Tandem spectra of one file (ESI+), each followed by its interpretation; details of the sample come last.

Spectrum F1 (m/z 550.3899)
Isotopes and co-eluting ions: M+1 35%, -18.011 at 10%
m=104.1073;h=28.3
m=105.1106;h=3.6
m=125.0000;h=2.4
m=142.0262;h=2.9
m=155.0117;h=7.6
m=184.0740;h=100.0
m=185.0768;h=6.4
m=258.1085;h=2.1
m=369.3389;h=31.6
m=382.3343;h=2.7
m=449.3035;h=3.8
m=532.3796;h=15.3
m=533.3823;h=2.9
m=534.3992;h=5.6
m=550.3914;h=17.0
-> LPC 20:1, C28H56NO7P, [M+H]+; lysophosphatidylcholine by its class-specific fragments. Retention 7.5 min.
Assigned peaks: 550.3914 C28H57NO7P+ precursor; 532.3796 C28H55NO6P+ (loss of H2O); 369.3389 C23H45O3+; 184.0740 C5H15NO4P+; 155.0117 C3H8O5P+; 104.1073 C5H14NO+

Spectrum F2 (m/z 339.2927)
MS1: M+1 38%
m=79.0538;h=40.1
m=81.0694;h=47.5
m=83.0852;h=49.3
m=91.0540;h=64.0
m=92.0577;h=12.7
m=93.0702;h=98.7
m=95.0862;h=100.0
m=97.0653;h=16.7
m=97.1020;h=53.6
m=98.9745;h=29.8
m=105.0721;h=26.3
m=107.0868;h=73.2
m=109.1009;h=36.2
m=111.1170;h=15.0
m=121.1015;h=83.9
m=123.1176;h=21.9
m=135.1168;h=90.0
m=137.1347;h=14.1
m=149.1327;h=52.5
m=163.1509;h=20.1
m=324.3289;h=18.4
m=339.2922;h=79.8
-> Composition C21H39O3+; not identified further. Retention 7.5 min.
Assigned peaks: 339.2922 C21H39O3+ precursor; 149.1327 C11H17+; 135.1168 C10H15+; 123.1176 C9H15+; 121.1015 C9H13+; 111.1170 C8H15+; 109.1009 C8H13+; 107.0868 C8H11+; 97.1020 C7H13+; 97.0653 C6H9O+; 95.0862 C7H11+; 93.0702 C7H9+; 91.0540 C7H7+; 83.0852 C6H11+; 81.0694 C6H9+; 79.0538 C6H7+

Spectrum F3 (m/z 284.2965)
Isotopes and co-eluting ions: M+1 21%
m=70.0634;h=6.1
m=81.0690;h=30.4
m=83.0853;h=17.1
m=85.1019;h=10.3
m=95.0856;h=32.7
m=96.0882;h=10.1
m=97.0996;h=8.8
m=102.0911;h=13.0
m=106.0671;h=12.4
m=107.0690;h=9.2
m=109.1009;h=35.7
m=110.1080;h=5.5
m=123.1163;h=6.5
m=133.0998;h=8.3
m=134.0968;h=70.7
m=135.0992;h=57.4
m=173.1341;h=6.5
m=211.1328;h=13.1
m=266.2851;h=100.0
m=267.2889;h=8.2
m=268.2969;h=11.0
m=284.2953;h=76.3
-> Composition C18H38NO+; not identified further. Retention 7.3 min.
Assigned peaks: 284.2953 C18H38NO+ precursor; 266.2851 C18H36N+ (loss of H2O); 123.1163 C9H15+; 109.1009 C8H13+; 102.0911 C5H12NO+; 95.0856 C7H11+; 85.1019 C6H13+; 83.0853 C6H11+

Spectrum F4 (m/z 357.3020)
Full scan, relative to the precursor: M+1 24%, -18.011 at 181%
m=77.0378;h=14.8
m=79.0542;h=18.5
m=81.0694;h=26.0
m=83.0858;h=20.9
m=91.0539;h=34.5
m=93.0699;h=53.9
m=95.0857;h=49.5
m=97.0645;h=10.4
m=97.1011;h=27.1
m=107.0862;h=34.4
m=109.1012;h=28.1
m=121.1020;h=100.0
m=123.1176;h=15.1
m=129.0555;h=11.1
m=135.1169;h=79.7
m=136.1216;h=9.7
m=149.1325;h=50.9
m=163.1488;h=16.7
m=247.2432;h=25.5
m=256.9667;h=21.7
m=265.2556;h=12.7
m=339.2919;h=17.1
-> [M+H]+ of C21H40O4. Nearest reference: MG 18:1; the fit is partial. The chain is known only by its carbons and double bonds. Compound class: monoacylglycerol. Retention 7.4 min.
Assigned peaks: 339.2919 C21H39O3+ (loss of H2O); 247.2432 C18H31+; 163.1488 C12H19+; 149.1325 C11H17+; 135.1169 C10H15+; 123.1176 C9H15+; 121.1020 C9H13+; 109.1012 C8H13+; 107.0862 C8H11+; 97.1011 C7H13+; 97.0645 C6H9O+; 95.0857 C7H11+; 93.0699 C7H9+; 83.0858 C6H11+; 81.0694 C6H9+; 79.0542 C6H7+

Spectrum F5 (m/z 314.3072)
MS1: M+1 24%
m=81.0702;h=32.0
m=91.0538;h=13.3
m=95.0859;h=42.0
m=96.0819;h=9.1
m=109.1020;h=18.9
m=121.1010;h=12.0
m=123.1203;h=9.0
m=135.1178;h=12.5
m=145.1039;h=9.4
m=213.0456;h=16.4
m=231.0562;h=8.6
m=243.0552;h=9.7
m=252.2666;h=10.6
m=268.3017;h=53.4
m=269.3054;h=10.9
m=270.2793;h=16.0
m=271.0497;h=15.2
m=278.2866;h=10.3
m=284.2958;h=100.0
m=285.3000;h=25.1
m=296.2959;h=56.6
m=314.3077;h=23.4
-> Composition C19H40NO2+; not identified further. Retention 7.3 min.
Assigned peaks: 314.3077 C19H40NO2+ precursor; 296.2959 C19H38NO+ (loss of H2O); 284.2958 C18H38NO+ (loss of CH2O); 278.2866 C19H36N+ (loss of 2 H2O); 270.2793 C17H36NO+ (loss of C2H4O); 268.3017 C18H38N+ (loss of CH2O2); 135.1178 C10H15+; 121.1010 C9H13+; 109.1020 C8H13+; 96.0819 C6H10N+; 95.0859 C7H11+; 91.0538 C7H7+; 81.0702 C6H9+

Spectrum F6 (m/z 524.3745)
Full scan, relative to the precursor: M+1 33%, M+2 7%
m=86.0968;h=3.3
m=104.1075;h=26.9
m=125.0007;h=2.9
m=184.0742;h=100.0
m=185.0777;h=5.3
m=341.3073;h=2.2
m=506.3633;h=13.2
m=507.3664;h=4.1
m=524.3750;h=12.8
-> LPC 18:0, C26H54NO7P, [M+H]+; lysophosphatidylcholine by its class-specific fragments. Retention 7.5 min.
Assigned peaks: 524.3750 C26H55NO7P+ precursor; 506.3633 C26H53NO6P+ (loss of H2O); 184.0742 C5H15NO4P+; 104.1075 C5H14NO+

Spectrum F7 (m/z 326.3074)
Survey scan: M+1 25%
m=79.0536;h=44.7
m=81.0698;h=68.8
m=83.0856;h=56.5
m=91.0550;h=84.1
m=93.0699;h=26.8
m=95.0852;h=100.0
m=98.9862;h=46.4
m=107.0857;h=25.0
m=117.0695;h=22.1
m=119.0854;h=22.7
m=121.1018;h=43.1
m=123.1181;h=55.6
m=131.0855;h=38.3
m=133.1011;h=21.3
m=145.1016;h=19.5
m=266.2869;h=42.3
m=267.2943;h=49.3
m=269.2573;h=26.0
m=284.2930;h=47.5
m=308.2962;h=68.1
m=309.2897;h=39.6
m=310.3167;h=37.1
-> Likely formula C20H39NO2 ([M+H]+, ion C20H40NO2+). Retention 7.3 min.
Assigned peaks: 308.2962 C20H38NO+ (loss of H2O); 266.2869 C18H36N+ (loss of C2H4O2); 145.1016 C11H13+; 133.1011 C10H13+; 131.0855 C10H11+; 123.1181 C9H15+; 121.1018 C9H13+; 119.0854 C9H11+; 117.0695 C9H9+; 107.0857 C8H11+; 95.0852 C7H11+; 93.0699 C7H9+; 91.0550 C7H7+; 83.0856 C6H11+; 81.0698 C6H9+; 79.0536 C6H7+

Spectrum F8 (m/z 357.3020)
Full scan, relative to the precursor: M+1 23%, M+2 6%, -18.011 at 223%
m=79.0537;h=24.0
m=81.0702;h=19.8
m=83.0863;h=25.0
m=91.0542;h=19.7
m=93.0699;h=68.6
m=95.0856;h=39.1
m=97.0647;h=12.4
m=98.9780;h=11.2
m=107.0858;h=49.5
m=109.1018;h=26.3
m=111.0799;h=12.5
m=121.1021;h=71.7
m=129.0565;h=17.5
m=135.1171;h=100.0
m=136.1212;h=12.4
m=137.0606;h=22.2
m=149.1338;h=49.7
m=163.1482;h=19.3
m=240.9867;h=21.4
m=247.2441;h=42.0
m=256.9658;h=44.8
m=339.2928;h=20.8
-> [M+H]+ of C21H40O4. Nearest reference: MG 18:1; the fit is partial. Retention 7.5 min.
Assigned peaks: 339.2928 C21H39O3+ (loss of H2O); 247.2441 C18H31+; 163.1482 C12H19+; 149.1338 C11H17+; 135.1171 C10H15+; 121.1021 C9H13+; 111.0799 C7H11O+; 109.1018 C8H13+; 107.0858 C8H11+; 97.0647 C6H9O+; 95.0856 C7H11+; 93.0699 C7H9+; 83.0863 C6H11+; 81.0702 C6H9+; 79.0537 C6H7+

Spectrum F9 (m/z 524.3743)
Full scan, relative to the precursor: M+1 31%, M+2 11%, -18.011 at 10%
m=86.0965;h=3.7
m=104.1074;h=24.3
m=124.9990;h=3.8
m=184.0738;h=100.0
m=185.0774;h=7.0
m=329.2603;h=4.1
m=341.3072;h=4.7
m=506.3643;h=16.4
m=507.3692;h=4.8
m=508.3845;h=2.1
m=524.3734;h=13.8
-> Level 3: LPC 18:0 | C26H54NO7P | [M+H]+. Retention 7.5 min.
Assigned peaks: 524.3734 C26H55NO7P+ precursor; 506.3643 C26H53NO6P+ (loss of H2O); 341.3072 C21H41O3+; 184.0738 C5H15NO4P+; 104.1074 C5H14NO+

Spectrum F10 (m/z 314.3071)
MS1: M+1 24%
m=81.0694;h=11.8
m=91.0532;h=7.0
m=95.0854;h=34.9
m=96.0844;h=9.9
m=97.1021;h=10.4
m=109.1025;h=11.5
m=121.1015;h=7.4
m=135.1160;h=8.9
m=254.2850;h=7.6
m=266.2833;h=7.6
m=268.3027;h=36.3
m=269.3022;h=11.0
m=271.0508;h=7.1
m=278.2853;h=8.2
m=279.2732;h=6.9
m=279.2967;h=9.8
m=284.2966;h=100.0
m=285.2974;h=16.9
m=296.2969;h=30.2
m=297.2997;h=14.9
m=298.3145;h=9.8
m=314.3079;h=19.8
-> Composition C19H40NO2+; not identified further. Retention 7.4 min.
Structure candidates for C19H39NO2 [M+H]+, most likely first: 2-amino-1-hydroxynonadecan-3-one, CCCCCCCCCCCCCCCCC(=O)C(N)CO: 0.20; not listed: 0.80
Assigned peaks: 314.3079 C19H40NO2+ precursor; 296.2969 C19H38NO+ (loss of H2O); 284.2966 C18H38NO+ (loss of CH2O); 278.2853 C19H36N+ (loss of 2 H2O); 254.2850 C17H36N+ (loss of C2H4O2); 121.1015 C9H13+; 109.1025 C8H13+; 97.1021 C7H13+; 95.0854 C7H11+; 81.0694 C6H9+

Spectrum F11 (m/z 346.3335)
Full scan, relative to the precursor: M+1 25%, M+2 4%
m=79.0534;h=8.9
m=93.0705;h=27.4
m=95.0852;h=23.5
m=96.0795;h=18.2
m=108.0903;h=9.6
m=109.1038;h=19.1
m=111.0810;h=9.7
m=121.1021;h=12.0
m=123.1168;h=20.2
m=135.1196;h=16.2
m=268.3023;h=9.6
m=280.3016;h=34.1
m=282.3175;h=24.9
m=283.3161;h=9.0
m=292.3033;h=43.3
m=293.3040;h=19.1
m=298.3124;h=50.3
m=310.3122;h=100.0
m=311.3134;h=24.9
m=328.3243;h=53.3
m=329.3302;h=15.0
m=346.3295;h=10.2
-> Likely formula C20H43NO3 ([M+H]+, ion C20H44NO3+). Retention 7.3 min.
Assigned peaks: 346.3295 C20H44NO3+ precursor; 328.3243 C20H42NO2+ (loss of H2O); 310.3122 C20H40NO+ (loss of 2 H2O); 298.3124 C19H40NO+ (loss of CH4O2); 282.3175 C19H40N+ (loss of CH2O2 + H2O); 280.3016 C19H38N+ (loss of CH6O3); 268.3023 C18H38N+ (loss of C2H6O3); 123.1168 C9H15+; 121.1021 C9H13+; 111.0810 C7H11O+; 95.0852 C7H11+; 93.0705 C7H9+

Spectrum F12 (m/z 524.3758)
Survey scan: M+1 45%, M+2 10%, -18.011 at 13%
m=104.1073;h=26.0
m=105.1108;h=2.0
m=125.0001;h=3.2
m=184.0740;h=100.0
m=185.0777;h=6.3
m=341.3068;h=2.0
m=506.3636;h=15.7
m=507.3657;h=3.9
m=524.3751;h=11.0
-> [M+H]+ of LPC 18:0, C26H54NO7P (rule-based lipid annotation). Retention 7.4 min.
Assigned peaks: 524.3751 C26H55NO7P+ precursor; 506.3636 C26H53NO6P+ (loss of H2O); 184.0740 C5H15NO4P+; 104.1073 C5H14NO+

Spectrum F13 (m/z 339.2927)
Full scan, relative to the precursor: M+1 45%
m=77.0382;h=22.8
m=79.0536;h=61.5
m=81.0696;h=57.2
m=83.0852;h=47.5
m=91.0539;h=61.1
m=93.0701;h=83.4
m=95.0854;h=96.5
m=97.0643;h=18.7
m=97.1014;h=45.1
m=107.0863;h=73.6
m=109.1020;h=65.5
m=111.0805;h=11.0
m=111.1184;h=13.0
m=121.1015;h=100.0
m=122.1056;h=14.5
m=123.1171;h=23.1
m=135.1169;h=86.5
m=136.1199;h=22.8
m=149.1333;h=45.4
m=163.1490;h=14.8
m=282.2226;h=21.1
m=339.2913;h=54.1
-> Composition C21H39O3+; not identified further. Likely class: Glycerolipids. Retention 7.4 min.
Assigned peaks: 339.2913 C21H39O3+ precursor; 163.1490 C12H19+; 149.1333 C11H17+; 135.1169 C10H15+; 123.1171 C9H15+; 121.1015 C9H13+; 111.0805 C7H11O+; 109.1020 C8H13+; 107.0863 C8H11+; 97.1014 C7H13+; 97.0643 C6H9O+; 95.0854 C7H11+; 93.0701 C7H9+; 91.0539 C7H7+; 83.0852 C6H11+; 81.0696 C6H9+; 79.0536 C6H7+; 77.0382 C6H5+

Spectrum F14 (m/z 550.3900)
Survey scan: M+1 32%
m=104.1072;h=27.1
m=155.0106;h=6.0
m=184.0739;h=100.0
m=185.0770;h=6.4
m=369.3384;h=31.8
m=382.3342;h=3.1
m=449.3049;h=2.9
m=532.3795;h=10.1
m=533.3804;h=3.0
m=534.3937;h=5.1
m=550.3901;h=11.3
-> Fragments are those of a lysophosphatidylcholine. Mass fits LPC 20:1, C28H56NO7P, as [M+H]+. Retention 7.4 min.
Assigned peaks: 550.3901 C28H57NO7P+ precursor; 532.3795 C28H55NO6P+ (loss of H2O); 369.3384 C23H45O3+; 184.0739 C5H15NO4P+; 155.0106 C3H8O5P+; 104.1072 C5H14NO+

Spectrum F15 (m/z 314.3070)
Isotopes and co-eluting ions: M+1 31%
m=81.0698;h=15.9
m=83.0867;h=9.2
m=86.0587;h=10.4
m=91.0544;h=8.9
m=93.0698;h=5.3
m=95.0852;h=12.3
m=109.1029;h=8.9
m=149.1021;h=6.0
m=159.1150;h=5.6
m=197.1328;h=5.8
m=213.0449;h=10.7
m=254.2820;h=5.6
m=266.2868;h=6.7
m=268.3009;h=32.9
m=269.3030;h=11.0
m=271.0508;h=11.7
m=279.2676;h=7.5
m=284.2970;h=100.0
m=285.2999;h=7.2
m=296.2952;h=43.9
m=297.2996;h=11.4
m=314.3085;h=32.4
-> Composition C19H40NO2+; not identified further. Retention 7.4 min.
Structure candidates for C19H39NO2 [M+H]+, most likely first: 2-amino-1-hydroxynonadecan-3-one, CCCCCCCCCCCCCCCCC(=O)C(N)CO: 0.20; not listed: 0.80
Assigned peaks: 314.3085 C19H40NO2+ precursor; 296.2952 C19H38NO+ (loss of H2O); 284.2970 C18H38NO+ (loss of CH2O); 279.2676 C19H35O+ (loss of H2O + NH3); 268.3009 C18H38N+ (loss of CH2O2); 266.2868 C18H36N+ (loss of CH4O2); 95.0852 C7H11+; 93.0698 C7H9+; 91.0544 C7H7+; 83.0867 C6H11+; 81.0698 C6H9+

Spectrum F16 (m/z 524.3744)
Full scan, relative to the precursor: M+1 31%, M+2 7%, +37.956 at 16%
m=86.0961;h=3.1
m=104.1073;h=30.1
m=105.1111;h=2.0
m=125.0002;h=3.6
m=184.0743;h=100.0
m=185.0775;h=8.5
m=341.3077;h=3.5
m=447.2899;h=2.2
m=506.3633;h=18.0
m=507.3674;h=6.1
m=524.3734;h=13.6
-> [M+H]+ of LPC 18:0, C26H54NO7P (rule-based lipid annotation). Retention 7.3 min.
Assigned peaks: 524.3734 C26H55NO7P+ precursor; 506.3633 C26H53NO6P+ (loss of H2O); 184.0743 C5H15NO4P+; 104.1073 C5H14NO+

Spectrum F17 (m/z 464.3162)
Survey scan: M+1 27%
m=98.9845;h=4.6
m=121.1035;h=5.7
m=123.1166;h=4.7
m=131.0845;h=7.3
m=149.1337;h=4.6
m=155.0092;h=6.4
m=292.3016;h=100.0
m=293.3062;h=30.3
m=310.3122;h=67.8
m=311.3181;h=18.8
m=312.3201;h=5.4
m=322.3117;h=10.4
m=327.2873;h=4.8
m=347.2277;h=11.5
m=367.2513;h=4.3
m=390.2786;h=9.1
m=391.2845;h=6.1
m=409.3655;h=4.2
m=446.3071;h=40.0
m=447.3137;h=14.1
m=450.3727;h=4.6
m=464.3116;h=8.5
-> Likely formula C23H46NO6P ([M+H]+, ion C23H47NO6P+). Likely class: Glycerophospholipids. Retention 7.2 min.
Structure candidates for C23H46NO6P [M+H]+, most likely first: CCCCCC=CCC=CCCCCCCCCNCCOP(=O)(O)OCC(O)CO (in silico): 0.14; not listed: 0.86
Assigned peaks: 464.3116 C23H47NO6P+ precursor; 446.3071 C23H45NO5P+ (loss of H2O); 390.2786 C20H41NO4P+ (loss of C3H6O2); 322.3117 C21H40NO+; 310.3122 C20H40NO+; 292.3016 C20H38N+; 149.1337 C11H17+; 123.1166 C9H15+; 98.9845 H4O4P+

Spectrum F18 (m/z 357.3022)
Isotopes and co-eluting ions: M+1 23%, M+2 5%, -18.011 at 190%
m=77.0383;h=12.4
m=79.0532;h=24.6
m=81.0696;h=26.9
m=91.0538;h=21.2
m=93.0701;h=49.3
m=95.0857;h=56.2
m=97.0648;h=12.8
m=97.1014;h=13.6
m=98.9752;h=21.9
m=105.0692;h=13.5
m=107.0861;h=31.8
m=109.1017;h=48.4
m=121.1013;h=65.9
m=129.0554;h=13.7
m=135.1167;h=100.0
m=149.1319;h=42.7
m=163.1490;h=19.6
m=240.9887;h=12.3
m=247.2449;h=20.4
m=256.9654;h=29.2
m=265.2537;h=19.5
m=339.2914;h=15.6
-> Tentative: MG 18:1 (C21H40O4, [M+H]+). Class: monoacylglycerol. Retention 7.5 min.
Assigned peaks: 339.2914 C21H39O3+ (loss of H2O); 265.2537 C18H33O+ (loss of C3H8O3); 163.1490 C12H19+; 135.1167 C10H15+; 121.1013 C9H13+; 109.1017 C8H13+; 107.0861 C8H11+; 97.1014 C7H13+; 97.0648 C6H9O+; 95.0857 C7H11+; 93.0701 C7H9+; 81.0696 C6H9+

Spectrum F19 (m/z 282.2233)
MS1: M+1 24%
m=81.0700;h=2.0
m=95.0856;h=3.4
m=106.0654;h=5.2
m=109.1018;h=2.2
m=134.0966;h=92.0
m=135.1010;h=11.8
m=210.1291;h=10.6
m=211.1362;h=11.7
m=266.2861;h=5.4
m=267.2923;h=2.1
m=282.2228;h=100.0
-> Composition C20H28N+; not identified further. Retention 7.4 min.
Assigned peaks: 282.2228 C20H28N+ precursor; 211.1362 C15H17N+•; 210.1291 C15H16N+ (loss of C5H12); 134.0966 C9H12N+; 106.0654 C7H8N+

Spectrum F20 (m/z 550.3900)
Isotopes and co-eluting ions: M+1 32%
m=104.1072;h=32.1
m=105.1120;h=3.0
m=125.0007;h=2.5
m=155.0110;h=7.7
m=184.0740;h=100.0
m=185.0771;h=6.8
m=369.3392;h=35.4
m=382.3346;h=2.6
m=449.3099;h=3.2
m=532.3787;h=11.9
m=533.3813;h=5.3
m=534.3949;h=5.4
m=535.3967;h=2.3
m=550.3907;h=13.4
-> LPC 20:1, C28H56NO7P, [M+H]+; lysophosphatidylcholine by its class-specific fragments. Retention 7.5 min.
Assigned peaks: 550.3907 C28H57NO7P+ precursor; 532.3787 C28H55NO6P+ (loss of H2O); 369.3392 C23H45O3+; 184.0740 C5H15NO4P+; 155.0110 C3H8O5P+; 104.1072 C5H14NO+

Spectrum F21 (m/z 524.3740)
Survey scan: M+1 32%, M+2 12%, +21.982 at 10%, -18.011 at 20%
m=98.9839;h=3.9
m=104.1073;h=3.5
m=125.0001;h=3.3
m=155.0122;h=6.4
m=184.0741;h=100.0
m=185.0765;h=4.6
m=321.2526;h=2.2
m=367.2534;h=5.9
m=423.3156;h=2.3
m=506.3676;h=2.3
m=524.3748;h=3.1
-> Fragments are those of a lysophosphatidylcholine. Mass fits LPC 18:0, C26H54NO7P, as [M+H]+. Retention 7.2 min.
Assigned peaks: 524.3748 C26H55NO7P+ precursor; 184.0741 C5H15NO4P+

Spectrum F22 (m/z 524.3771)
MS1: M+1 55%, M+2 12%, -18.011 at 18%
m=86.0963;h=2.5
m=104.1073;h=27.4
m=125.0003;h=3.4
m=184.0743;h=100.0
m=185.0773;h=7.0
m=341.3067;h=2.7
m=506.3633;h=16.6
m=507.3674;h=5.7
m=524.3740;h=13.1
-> Lipid: LPC 18:0 (C26H54NO7P, [M+H]+). Retention 7.4 min.
Assigned peaks: 524.3740 C26H55NO7P+ precursor; 506.3633 C26H53NO6P+ (loss of H2O); 184.0743 C5H15NO4P+; 104.1073 C5H14NO+

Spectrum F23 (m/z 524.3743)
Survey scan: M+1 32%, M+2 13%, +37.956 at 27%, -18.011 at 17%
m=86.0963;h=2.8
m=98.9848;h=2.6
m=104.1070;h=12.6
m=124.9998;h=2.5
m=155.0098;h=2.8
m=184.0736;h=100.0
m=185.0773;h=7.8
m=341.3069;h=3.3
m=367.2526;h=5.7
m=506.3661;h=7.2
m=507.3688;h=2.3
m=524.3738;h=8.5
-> [M+H]+ of LPC 18:0, C26H54NO7P (rule-based lipid annotation). Retention 7.3 min.
Assigned peaks: 524.3738 C26H55NO7P+ precursor; 184.0736 C5H15NO4P+; 104.1070 C5H14NO+

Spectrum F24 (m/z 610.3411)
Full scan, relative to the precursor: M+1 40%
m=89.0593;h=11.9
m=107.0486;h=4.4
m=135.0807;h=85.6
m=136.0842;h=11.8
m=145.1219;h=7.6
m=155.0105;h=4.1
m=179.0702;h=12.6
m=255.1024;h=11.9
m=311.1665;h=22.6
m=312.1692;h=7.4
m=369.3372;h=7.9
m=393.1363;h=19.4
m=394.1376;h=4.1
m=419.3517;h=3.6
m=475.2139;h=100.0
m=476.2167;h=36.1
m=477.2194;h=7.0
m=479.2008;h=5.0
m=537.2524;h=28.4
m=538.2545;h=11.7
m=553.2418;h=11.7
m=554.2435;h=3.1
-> Not annotated. Retention 7.4 min.

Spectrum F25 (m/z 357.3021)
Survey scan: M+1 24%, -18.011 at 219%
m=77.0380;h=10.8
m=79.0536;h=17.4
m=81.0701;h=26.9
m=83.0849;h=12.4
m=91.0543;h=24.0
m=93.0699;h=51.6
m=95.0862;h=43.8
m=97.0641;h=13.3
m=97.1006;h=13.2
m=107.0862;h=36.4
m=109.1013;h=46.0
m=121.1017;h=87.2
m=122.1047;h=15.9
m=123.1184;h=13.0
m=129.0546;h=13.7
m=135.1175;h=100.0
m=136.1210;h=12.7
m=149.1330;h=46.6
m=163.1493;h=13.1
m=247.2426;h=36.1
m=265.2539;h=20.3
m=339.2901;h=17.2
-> [M+H]+ of C21H40O4. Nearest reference: MG 18:1; the fit is partial. Retention 7.4 min.
Assigned peaks: 339.2901 C21H39O3+ (loss of H2O); 265.2539 C18H33O+ (loss of C3H8O3); 247.2426 C18H31+; 163.1493 C12H19+; 149.1330 C11H17+; 135.1175 C10H15+; 121.1017 C9H13+; 109.1013 C8H13+; 107.0862 C8H11+; 97.1006 C7H13+; 97.0641 C6H9O+; 95.0862 C7H11+; 93.0699 C7H9+; 83.0849 C6H11+; 81.0701 C6H9+; 79.0536 C6H7+
